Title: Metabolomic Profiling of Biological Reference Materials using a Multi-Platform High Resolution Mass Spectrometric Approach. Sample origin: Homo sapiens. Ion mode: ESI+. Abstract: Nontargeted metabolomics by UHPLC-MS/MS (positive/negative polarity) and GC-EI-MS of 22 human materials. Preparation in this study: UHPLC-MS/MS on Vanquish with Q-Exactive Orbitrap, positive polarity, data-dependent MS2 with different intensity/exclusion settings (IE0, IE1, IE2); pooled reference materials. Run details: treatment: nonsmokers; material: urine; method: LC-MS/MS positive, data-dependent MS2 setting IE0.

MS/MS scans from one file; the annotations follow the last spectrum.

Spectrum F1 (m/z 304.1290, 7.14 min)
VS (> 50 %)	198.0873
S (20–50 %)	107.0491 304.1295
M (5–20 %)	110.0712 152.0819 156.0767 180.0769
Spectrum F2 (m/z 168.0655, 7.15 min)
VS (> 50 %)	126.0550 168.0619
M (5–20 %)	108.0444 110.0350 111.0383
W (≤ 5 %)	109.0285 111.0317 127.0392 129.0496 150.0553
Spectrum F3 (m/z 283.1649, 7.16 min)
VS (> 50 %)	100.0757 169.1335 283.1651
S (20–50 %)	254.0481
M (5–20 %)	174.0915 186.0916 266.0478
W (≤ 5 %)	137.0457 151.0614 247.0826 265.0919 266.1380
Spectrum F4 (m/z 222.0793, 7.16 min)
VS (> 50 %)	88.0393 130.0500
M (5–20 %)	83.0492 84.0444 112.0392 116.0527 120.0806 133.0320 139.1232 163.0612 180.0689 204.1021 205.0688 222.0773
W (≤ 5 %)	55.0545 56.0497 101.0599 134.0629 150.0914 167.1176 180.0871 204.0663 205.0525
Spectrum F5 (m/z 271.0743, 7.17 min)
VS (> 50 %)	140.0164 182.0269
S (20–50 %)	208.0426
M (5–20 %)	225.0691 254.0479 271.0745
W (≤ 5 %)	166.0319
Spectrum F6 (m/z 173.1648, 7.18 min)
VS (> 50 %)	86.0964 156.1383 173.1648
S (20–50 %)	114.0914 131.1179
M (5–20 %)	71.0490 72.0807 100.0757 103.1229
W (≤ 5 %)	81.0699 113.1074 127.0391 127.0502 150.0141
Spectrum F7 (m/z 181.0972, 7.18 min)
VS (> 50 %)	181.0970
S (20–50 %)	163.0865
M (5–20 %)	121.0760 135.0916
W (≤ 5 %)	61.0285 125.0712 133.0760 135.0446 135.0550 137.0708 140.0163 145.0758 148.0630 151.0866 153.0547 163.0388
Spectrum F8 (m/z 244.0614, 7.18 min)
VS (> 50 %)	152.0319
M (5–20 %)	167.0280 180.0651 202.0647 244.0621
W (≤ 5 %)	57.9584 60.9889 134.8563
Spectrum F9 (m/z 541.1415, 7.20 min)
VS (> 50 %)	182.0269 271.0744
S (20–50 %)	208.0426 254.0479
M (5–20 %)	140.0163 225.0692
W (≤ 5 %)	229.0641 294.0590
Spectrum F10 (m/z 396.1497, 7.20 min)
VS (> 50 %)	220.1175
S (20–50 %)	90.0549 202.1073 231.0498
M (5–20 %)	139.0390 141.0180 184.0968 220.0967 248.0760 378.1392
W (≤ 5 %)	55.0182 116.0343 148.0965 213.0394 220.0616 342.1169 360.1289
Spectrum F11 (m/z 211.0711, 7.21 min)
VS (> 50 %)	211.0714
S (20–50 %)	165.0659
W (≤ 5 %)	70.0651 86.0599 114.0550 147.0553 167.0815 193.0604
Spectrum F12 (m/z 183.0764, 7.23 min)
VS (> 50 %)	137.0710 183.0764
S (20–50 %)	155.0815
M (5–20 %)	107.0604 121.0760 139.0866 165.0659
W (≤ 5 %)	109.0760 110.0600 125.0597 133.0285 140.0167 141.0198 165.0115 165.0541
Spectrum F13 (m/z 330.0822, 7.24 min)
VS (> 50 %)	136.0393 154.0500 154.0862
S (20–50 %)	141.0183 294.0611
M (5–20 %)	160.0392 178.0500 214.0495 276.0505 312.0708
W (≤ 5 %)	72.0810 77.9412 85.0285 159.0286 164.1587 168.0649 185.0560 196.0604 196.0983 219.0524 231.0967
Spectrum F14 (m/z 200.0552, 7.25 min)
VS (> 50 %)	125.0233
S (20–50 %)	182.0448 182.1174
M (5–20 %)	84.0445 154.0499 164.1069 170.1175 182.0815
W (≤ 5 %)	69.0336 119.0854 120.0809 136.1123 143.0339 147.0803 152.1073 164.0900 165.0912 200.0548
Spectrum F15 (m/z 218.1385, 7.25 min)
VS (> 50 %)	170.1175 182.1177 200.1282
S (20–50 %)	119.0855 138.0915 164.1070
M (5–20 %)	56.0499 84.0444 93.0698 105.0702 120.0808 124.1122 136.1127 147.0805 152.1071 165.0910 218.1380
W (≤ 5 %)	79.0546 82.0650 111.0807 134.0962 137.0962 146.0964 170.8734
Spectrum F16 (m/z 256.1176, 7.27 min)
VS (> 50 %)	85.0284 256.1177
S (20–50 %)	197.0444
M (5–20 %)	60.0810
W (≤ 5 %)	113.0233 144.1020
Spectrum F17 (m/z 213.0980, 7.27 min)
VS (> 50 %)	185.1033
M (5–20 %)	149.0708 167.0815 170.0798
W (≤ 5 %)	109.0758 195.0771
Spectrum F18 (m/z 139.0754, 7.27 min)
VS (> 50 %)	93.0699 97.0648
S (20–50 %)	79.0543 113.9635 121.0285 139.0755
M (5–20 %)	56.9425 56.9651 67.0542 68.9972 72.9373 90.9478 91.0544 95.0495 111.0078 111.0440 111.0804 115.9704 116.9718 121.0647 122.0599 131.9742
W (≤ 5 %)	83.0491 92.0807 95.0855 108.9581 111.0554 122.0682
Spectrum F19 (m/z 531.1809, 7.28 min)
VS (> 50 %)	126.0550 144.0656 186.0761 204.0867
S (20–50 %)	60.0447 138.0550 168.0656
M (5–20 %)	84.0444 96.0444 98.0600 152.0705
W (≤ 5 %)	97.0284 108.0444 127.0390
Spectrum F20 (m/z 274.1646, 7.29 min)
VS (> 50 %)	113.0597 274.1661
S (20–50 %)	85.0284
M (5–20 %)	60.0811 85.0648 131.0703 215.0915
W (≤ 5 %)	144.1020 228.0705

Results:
F1 (304.1290): Ion C15H18N3O4+, likely [M+H]+ of C15H17N3O4; structure open. Class: Carboxylic acids and derivatives.
Peaks:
- 304.1295 C15H18N3O4+ precursor
- 198.0873 C8H12N3O3+
- 180.0769 C8H10N3O2+
- 156.0767 C6H10N3O2+
- 152.0819 C7H10N3O+
- 110.0712 C5H8N3+
- 107.0491 C7H7O+
F2 (168.0655): Neutral formula C8H9NO3 ([M+H]+); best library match 3-Hydroxyacetaminophen, SMILES CC(=O)Nc1ccc(O)c(O)c1.
Peaks:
- 150.0553 C8H8NO2+
- 127.0392 C6H7O3+
- 126.0550 C6H8NO2+
- 109.0285 C6H5O2+ (*c1ccc(O)c(O)c1)
- 108.0444 C6H6NO+
F3 (283.1649): Composition C14H23N2O4+; not identified further.
Peaks:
- 283.1651 C14H23N2O4+ precursor
- 186.0916 C12H12NO+
- 174.0915 C11H12NO+
- 169.1335 C9H17N2O+
- 100.0757 C5H10NO+
F4 (222.0793): Ion C8H16NO4S+, likely [M+H]+ of C8H15NO4S; structure open. Class: Carboxylic acids and derivatives.
Peaks:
- 222.0773 C8H16NO4S+ precursor
- 205.0525 C8H13O4S+
- 180.0689 C6H14NO3S+
- 133.0320 C5H9O2S+
- 130.0500 C5H8NO3+
- 120.0806 C8H10N+
- 116.0527 C5H10NS+
- 112.0392 C5H6NO2+
- 88.0393 C3H6NO2+
- 84.0444 C4H6NO+
- 83.0492 C5H7O+
Possible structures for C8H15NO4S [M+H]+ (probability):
- 30% N-Acetyl-S- (3-hydroxypropyl)-cysteine, CC(=O)NC(CSCCCO)C(=O)O
- 30% N-Acetyl-S-(2-hydroxypropyl)-cysteine, CC(=O)NC(CSCC(C)O)C(=O)O
- 40% something else
F5 (271.0743): Composition C11H15N2O4S+; not identified further. Class: Carboxylic acids and derivatives.
Peaks:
- 271.0745 C11H15N2O4S+ precursor
- 254.0479 C11H12NO4S+
- 225.0691 C10H13N2O2S+
- 208.0426 C10H10NO2S+
- 182.0269 C8H8NO2S+
- 140.0164 C6H6NOS+
F6 (173.1648): Ion C9H21N2O+, likely [M+H]+ of C9H20N2O; structure open. Class: Carboximidic acids and derivatives.
Peaks:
- 173.1648 C9H21N2O+ precursor
- 156.1383 C9H18NO+
- 131.1179 C6H15N2O+
- 114.0914 C6H12NO+
- 103.1229 C5H15N2+
- 100.0757 C5H10NO+
- 86.0964 C5H12N+
- 72.0807 C4H10N+
- 71.0490 C4H7O+
Possible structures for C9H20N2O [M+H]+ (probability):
- 10% N-(5-aminopentyl)butanamide, CCCC(=O)NCCCCCN (in silico)
- 9% N-(5-aminopentyl)-2-methylpropanamide, CC(C)C(=O)NCCCCCN
- 81% something else
F7 (181.0972): Composition C9H13N2O2+; not identified further.
Peaks:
- 181.0970 C9H13N2O2+ precursor
- 163.0865 C9H11N2O+
- 145.0758 C9H9N2+
- 135.0916 C8H11N2+
- 133.0760 C8H9N2+
- 121.0760 C7H9N2+
F8 (244.0614): Ion C8H15NNaO4S+, likely [M+Na]+ of C8H15NO4S; structure open. This ion alone may not settle the call.
Peaks:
- 244.0621 C8H15NNaO4S+ precursor
- 152.0319 C5H7NNaO3+
F9 (541.1415): Composition C22H29N4O8S2+; not identified further. Class: Carboxylic acids and derivatives.
Peaks:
- 254.0479 C11H12NO4S+
- 208.0426 C10H10NO2S+
- 182.0269 C8H8NO2S+
- 140.0163 C6H6NOS+
F10 (396.1497): Composition C15H26NO11+; not identified further. Class: Organooxygen compounds.
Peaks:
- 378.1392 C15H24NO10+
- 248.0760 C9H14NO7+
- 231.0498 C9H11O7+
- 220.1175 C9H18NO5+
- 220.0967 C12H14NO3+
- 202.1073 C9H16NO4+
- 184.0968 C9H14NO3+
- 141.0180 C6H5O4+
- 139.0390 C7H7O3+
- 116.0343 C4H6NO3+
- 90.0549 C3H8NO2+
F11 (211.0711): Ion C9H11N2O4+, likely [M+H]+ of C9H10N2O4; structure open.
Peaks:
- 211.0714 C9H11N2O4+ precursor
- 193.0604 C9H9N2O3+
- 165.0659 C8H9N2O2+
- 86.0599 C4H8NO+
- 70.0651 C4H8N+
F12 (183.0764): Composition C8H11N2O3+; not identified further.
Peaks:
- 183.0764 C8H11N2O3+ precursor
- 165.0659 C8H9N2O2+
- 155.0815 C7H11N2O2+
- 139.0866 C7H11N2O+
- 137.0710 C7H9N2O+
- 121.0760 C7H9N2+
- 110.0600 C6H8NO+
- 109.0760 C6H9N2+
- 107.0604 C6H7N2+
F13 (330.0822): Composition C13H16NO9+; not identified further.
Peaks:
- 312.0708 C13H14NO8+
- 294.0611 C13H12NO7+
- 276.0505 C13H10NO6+
- 214.0495 C12H8NO3+
- 196.0604 C9H10NO4+
- 178.0500 C9H8NO3+
- 160.0392 C9H6NO2+
- 159.0286 C6H7O5+
- 154.0862 C8H12NO2+
- 154.0500 C7H8NO3+
- 141.0183 C6H5O4+
- 136.0393 C7H6NO2+
- 85.0285 C4H5O2+
F14 (200.0552): Ion C8H10NO5+, likely [M+H]+ of C8H9NO5; structure open. Class: Carboxylic acids and derivatives.
Peaks:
- 200.0548 C8H10NO5+ precursor
- 182.0448 C8H8NO4+
- 154.0499 C7H8NO3+
- 125.0233 C6H5O3+
- 84.0445 C4H6NO+
Possible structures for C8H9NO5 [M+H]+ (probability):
- 32% 5-(Hydroxymethyl-2-furoyl)glycine, O=C(O)CNC(=O)c1ccc(CO)o1
- 68% something else
F15 (218.1385): Composition C10H20NO4+; not identified further.
Peaks:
- 218.1380 C10H20NO4+ precursor
- 200.1282 C10H18NO3+
- 182.1177 C10H16NO2+
- 170.1175 C9H16NO2+
- 165.0910 C10H13O2+
- 164.1070 C10H14NO+
- 152.1071 C9H14NO+
- 147.0805 C10H11O+
- 146.0964 C10H12N+
- 138.0915 C8H12NO+
- 137.0962 C9H13O+
- 136.1127 C9H14N+
- 134.0962 C9H12N+
- 124.1122 C8H14N+
- 120.0808 C8H10N+
- 119.0855 C9H11+
- 105.0702 C8H9+
- 93.0698 C7H9+
- 84.0444 C4H6NO+
- 56.0499 C3H6N+
F16 (256.1176): Composition C12H18NO5+; not identified further.
Peaks:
- 256.1177 C12H18NO5+ precursor
- 197.0444 C9H9O5+
- 85.0284 C4H5O2+
- 60.0810 C3H10N+
F17 (213.0980): Ion C8H13N4O3+, likely [M+H]+ of C8H12N4O3; structure open. Class: Diazines.
Peaks:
- 185.1033 C7H13N4O2+
- 170.0798 C6H10N4O2+•
Possible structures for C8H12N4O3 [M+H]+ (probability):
- 44% CN(C=O)c1c(N)n(C)c(=O)n(C)c1=O
- 56% something else
F18 (139.0754): Composition C8H11O2+; not identified further.
Peaks:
- 139.0755 C8H11O2+ precursor
- 121.0647 C8H9O+
- 111.0804 C7H11O+
- 111.0440 C6H7O2+
- 97.0648 C6H9O+
- 95.0855 C7H11+
- 95.0495 C6H7O+
- 93.0699 C7H9+
- 91.0544 C7H7+
- 83.0491 C5H7O+
- 79.0543 C6H7+
- 68.9972 C3HO2+
- 67.0542 C5H7+
F19 (531.1809): Composition C22H31N2O13+; not identified further. Class: Organooxygen compounds.
Peaks:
- 204.0867 C8H14NO5+
- 186.0761 C8H12NO4+
- 168.0656 C8H10NO3+
- 152.0705 C8H10NO2+
- 144.0656 C6H10NO3+
- 138.0550 C7H8NO2+
- 127.0390 C6H7O3+
- 126.0550 C6H8NO2+
- 98.0600 C5H8NO+
- 96.0444 C5H6NO+
- 84.0444 C4H6NO+
- 60.0447 C2H6NO+
F20 (274.1646): Lipid: CAR 6:1;O (C13H23NO5, [M+H]+).
Peaks:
- 274.1661 C13H24NO5+ precursor
- 215.0915 C10H15O5+
- 144.1020 C7H14NO2+
- 131.0703 C6H11O3+
- 113.0597 C6H9O2+
- 85.0648 C5H9O+
- 85.0284 C4H5O2+
- 60.0811 C3H10N+
